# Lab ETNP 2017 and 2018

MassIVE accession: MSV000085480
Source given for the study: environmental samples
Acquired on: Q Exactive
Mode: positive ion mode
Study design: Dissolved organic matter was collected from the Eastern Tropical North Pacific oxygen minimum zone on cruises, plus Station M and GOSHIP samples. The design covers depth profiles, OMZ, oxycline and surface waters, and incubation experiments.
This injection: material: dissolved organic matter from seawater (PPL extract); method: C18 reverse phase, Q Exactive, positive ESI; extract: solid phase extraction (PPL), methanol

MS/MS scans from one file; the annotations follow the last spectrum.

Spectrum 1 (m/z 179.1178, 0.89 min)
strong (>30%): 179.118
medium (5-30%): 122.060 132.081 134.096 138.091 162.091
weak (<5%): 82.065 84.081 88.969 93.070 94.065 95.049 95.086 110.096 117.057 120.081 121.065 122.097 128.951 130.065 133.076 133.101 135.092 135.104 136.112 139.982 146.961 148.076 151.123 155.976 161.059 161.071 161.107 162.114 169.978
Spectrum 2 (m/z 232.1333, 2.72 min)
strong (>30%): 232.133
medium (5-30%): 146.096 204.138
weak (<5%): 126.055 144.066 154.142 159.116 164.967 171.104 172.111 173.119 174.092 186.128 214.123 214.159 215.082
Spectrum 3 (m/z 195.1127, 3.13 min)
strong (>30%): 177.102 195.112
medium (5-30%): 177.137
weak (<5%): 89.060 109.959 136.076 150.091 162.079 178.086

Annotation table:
1 (179.1178): The ion is C10H15N2O+.
Peaks:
- 82.065: C5H8N+ loss of C5H7NO
- 93.070: C7H9+ loss of C3H6N2O
- 94.065: C6H8N+ loss of C4H7NO
- 95.086: C7H11+ loss of C3H4N2O
- 110.096: C7H12N+ loss of C3H3NO
- 120.081: C8H10N+ loss of C2H5NO
- 122.060: C7H8NO+ loss of C3H7N
- 122.097: C8H12N+ loss of C2H3NO
- 130.065: C9H8N+ loss of CH7NO
- 132.081: C9H10N+ loss of CH5NO
- 134.096: C9H12N+ loss of CH3NO
- 138.091: C8H12NO+ loss of C2H3N
- 148.076: C9H10NO+ loss of CH5N
- 162.091: C10H12NO+ loss of NH3
- 179.118: C10H15N2O+ (precursor)
2 (232.1333): The ion is C14H18NO2+. Estimated probability 0.99.
Peaks:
- 126.055: C6H8NO2+
- 146.096: C10H12N+ loss of C4H6O2
- 159.116: C12H15+ loss of C2H3NO2
- 171.104: C12H13N+•
- 172.111: C12H14N+ loss of C2H4O2
- 174.092: C11H12NO+ loss of C3H6O
- 186.128: C13H16N+ loss of CH2O2
- 204.138: C13H18NO+ loss of CO
- 214.123: C14H16NO+ loss of H2O
- 232.133: C14H18NO2+ (precursor)
3 (195.1127): The ion is C10H15N2O2+. Estimated probability 0.99.
Peaks:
- 177.102: C10H13N2O+ loss of H2O
- 195.112: C10H15N2O2+ (precursor)
